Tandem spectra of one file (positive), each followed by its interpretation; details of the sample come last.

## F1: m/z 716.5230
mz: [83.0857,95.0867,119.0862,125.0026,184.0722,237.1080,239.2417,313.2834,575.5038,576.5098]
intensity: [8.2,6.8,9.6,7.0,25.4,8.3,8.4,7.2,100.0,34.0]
label: ["C6H11+","C7H11+","C9H11+",null,null,null,null,null,"C37H67O4+",null]
The ion is C39H75NO8P+. Class: Glycerophospholipids. Retention time: 680 s.

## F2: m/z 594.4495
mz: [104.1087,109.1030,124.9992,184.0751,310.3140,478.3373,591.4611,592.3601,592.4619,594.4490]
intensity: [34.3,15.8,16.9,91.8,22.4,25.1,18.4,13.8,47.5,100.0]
label: [null,null,null,"C5H15NO4P+",null,null,null,null,null,"C31H65NO7P+ (precursor)"]
Level 3: LPC 23:0 | C31H64NO7P | [M+H]+. The spectrum gives chain length, not branching or attachment site. Retention time: 686 s.

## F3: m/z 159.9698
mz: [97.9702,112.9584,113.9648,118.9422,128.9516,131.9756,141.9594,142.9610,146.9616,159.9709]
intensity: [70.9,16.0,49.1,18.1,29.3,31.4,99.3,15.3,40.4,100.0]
label: ["C3NOS+",null,"C3NO2S+",null,null,"C3H2NO3S+","C4NO3S+",null,null,"C4H2NO4S+ (precursor)"]
The ion is C4H2NO4S+. Retention time: 893 s.

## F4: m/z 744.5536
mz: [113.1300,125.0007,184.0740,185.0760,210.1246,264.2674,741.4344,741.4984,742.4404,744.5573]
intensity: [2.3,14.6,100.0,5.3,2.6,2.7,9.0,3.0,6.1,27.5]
label: [null,"C2H6O4P+","C5H15NO4P+",null,null,null,null,null,null,"C41H79NO8P+ (precursor)"]
The ion is C41H79NO8P+. Class: Glycerophospholipids. Retention time: 689 s.

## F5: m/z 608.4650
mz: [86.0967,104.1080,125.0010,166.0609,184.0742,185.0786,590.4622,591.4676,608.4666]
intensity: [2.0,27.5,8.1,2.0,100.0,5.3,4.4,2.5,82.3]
label: [null,"C5H14NO+","C2H6O4P+",null,"C5H15NO4P+",null,null,null,"C32H67NO7P+ (precursor)"]
LPC 24:0, C32H66NO7P, [M+H]+; lysophosphatidylcholine by its class-specific fragments. The spectrum gives chain length, not branching or attachment site. Retention time: 718 s.

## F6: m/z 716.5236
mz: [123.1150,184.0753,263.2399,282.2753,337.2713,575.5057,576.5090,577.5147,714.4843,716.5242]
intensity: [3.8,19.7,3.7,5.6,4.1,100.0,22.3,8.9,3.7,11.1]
label: [null,"C5H15NO4P+",null,null,null,"C37H67O4+",null,null,null,"C39H75NO8P+ (precursor)"]
The ion is C39H75NO8P+. Class: Glycerophospholipids. Retention time: 679 s.

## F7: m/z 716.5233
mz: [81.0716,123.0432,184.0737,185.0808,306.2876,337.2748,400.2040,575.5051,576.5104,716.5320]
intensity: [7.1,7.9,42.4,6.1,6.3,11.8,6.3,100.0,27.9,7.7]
label: [null,null,"C5H15NO4P+",null,null,"C21H37O3+",null,"C37H67O4+",null,"C39H75NO8P+ (precursor)"]
The ion is C39H75NO8P+. Class: Glycerophospholipids. Retention time: 682 s.

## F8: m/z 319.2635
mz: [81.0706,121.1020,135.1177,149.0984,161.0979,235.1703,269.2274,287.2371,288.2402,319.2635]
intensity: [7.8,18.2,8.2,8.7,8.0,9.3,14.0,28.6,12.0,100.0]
label: [null,"C9H13+","C10H15+",null,"C11H13O+","C15H23O2+","C20H29+","C20H31O+",null,"C21H35O2+ (precursor)"]
C21H34O2, [M+H]+: FA 20:4 methyl ester or an isomer (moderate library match). Compound class: fatty acid ester. Retention time: 693 s.

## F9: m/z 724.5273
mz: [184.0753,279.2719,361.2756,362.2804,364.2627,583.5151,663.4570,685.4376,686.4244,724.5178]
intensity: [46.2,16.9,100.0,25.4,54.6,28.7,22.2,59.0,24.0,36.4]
label: ["C5H15NO4P+",null,"C23H37O3+",null,"C18H39NO4P+","C39H67O3+",null,null,null,null]
The ion is C41H75NO7P+. Class: Glycerophospholipids. Retention time: 703 s.

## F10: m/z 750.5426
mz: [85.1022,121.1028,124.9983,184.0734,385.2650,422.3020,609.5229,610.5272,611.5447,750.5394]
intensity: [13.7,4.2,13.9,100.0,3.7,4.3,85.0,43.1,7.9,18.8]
label: ["C6H13+","C9H13+",null,"C5H15NO4P+",null,null,null,null,"C41H71O3+","C43H77NO7P+ (precursor)"]
The ion is C43H77NO7P+. Class: Glycerophospholipids. Retention time: 691 s.

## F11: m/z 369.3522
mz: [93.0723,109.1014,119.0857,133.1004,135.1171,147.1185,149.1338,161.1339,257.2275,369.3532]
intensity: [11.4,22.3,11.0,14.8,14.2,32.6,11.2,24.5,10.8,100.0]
label: [null,"C8H13+","C9H11+",null,"C10H15+","C11H15+","C11H17+","C12H17+","C19H29+","C27H45+ (precursor)"]
The ion is C27H45+. Class: Steroids and steroid derivatives. Retention time: 687 s.

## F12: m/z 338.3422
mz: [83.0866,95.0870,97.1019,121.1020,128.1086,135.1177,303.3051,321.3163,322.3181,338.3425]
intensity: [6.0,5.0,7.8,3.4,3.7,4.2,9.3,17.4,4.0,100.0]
label: ["C6H11+","C7H11+","C7H13+","C9H13+","C7H14NO+","C10H15+","C22H39+","C22H41O+",null,"C22H44NO+ (precursor)"]
C22H43NO, seen as [M+H]+: FA 22:1 amide. Class: fatty acid amide. Retention time: 715 s.

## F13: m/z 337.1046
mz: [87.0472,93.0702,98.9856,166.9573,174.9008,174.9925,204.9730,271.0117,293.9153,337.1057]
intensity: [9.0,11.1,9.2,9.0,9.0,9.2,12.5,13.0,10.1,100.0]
Unassigned. Retention time: 892 s.

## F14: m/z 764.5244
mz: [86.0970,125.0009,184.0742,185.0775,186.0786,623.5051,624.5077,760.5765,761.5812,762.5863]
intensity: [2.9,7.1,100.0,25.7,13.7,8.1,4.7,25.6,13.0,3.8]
label: [null,"C2H6O4P+","C5H15NO4P+",null,null,null,null,null,null,null]
The ion is C43H75NO8P+. Retention time: 770 s.

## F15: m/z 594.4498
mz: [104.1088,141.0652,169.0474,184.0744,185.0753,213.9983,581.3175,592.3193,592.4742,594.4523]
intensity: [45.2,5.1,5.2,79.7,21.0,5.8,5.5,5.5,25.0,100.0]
label: [null,null,null,"C5H15NO4P+",null,null,null,null,null,"C31H65NO7P+ (precursor)"]
Lipid: LPC 23:0 (C31H64NO7P, [M+H]+). Retention time: 683 s.

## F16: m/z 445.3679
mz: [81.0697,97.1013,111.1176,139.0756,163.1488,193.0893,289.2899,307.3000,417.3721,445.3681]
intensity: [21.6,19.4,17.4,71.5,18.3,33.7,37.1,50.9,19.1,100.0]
label: ["C6H9+","C7H13+","C8H15+","C8H11O2+","C12H19+",null,"C21H37+","C21H39O+",null,"C29H49O3+ (precursor)"]
The ion is C29H49O3+. Retention time: 767 s.

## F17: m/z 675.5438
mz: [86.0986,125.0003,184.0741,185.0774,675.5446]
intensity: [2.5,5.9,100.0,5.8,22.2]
label: [null,"C2H6O4P+","C5H15NO4P+",null,"C37H76N2O6P+ (precursor)"]
Fragments are those of a sphingomyelin. Mass fits SM 32:1;O2, C37H75N2O6P, as [M+H]+. Retention time: 705 s.

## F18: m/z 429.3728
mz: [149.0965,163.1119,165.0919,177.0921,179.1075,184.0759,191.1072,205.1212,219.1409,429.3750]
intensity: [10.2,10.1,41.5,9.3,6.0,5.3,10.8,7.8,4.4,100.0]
label: ["C10H13O+","C11H15O+","C10H13O2+","C11H13O2+","C11H15O2+",null,"C12H15O2+",null,null,"C29H49O2+ (precursor)"]
The ion is C29H49O2+. Class: Prenol lipids. Retention time: 774 s.
Structure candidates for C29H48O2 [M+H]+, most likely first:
  Cc1c(C)c2c(c(C)c1O)CCC(C)(C=CCC(C)CCCC(C)CCCC(C)C)O2: 0.26
  none of these: 0.74

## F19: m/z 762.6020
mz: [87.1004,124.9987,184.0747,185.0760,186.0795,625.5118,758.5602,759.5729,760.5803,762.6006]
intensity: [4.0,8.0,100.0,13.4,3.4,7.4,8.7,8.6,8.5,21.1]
label: [null,null,"C5H15NO4P+",null,null,null,null,null,null,"C42H85NO8P+ (precursor)"]
[M+H]+ of PC 34:0, C42H84NO8P (rule-based lipid annotation). Retention time: 678 s.

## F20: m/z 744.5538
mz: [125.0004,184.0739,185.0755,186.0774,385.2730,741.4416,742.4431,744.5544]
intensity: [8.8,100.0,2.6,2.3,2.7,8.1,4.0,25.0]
label: ["C2H6O4P+","C5H15NO4P+",null,null,null,null,null,"C41H79NO8P+ (precursor)"]
The ion is C41H79NO8P+. Class: Glycerophospholipids. Retention time: 690 s.

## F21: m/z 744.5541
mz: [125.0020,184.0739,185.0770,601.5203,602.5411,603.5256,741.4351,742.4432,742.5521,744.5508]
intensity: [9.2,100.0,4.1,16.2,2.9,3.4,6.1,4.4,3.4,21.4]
label: [null,"C5H15NO4P+",null,"C39H69O4+",null,null,null,null,null,"C41H79NO8P+ (precursor)"]
The ion is C41H79NO8P+. Class: Glycerophospholipids. Retention time: 702 s.

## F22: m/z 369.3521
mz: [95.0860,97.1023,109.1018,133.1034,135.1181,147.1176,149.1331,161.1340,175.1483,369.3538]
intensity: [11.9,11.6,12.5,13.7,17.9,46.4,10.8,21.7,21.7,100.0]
label: ["C7H11+","C7H13+","C8H13+",null,"C10H15+","C11H15+","C11H17+","C12H17+","C13H19+","C27H45+ (precursor)"]
The ion is C27H45+. Class: Steroids and steroid derivatives. Retention time: 685 s.

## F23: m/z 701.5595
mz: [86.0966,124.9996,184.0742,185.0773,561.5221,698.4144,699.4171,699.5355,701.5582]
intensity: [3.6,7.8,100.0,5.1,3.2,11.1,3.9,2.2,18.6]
label: [null,null,"C5H15NO4P+",null,null,null,null,null,"C39H78N2O6P+ (precursor)"]
Fragments are those of a sphingomyelin. Mass fits SM 34:2;O2, C39H77N2O6P, as [M+H]+. Retention time: 757 s.

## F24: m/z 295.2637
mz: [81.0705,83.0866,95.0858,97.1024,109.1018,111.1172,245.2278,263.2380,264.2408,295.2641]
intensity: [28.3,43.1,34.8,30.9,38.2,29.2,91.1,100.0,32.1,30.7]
label: ["C6H9+","C6H11+","C7H11+","C7H13+","C8H13+","C8H15+","C18H29+","C18H31O+",null,"C19H35O2+ (precursor)"]
The ion is C19H35O2+. Class: Fatty Acyls. Retention time: 700 s.

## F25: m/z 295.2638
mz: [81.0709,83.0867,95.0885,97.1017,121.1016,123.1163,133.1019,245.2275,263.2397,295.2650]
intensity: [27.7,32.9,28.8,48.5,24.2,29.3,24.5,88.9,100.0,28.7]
label: ["C6H9+","C6H11+",null,"C7H13+","C9H13+",null,"C10H13+","C18H29+","C18H31O+","C19H35O2+ (precursor)"]
The ion is C19H35O2+. Class: Fatty Acyls. Retention time: 703 s.

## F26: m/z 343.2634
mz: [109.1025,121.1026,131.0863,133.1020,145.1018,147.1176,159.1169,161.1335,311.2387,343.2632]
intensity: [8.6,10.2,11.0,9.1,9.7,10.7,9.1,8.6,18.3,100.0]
label: ["C8H13+","C9H13+","C10H11+","C10H13+","C11H13+","C11H15+","C12H15+","C12H17+","C22H31O+","C23H35O2+ (precursor)"]
Ion formula probably C23H35O2+. Retention time: 682 s.

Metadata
Organism: Mus musculus
Instrument: maXis 4G
Preparation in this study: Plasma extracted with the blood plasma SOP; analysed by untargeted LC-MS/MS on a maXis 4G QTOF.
Group: germ-free mouse
Data set: Nobel twin study blood plasma
MassIVE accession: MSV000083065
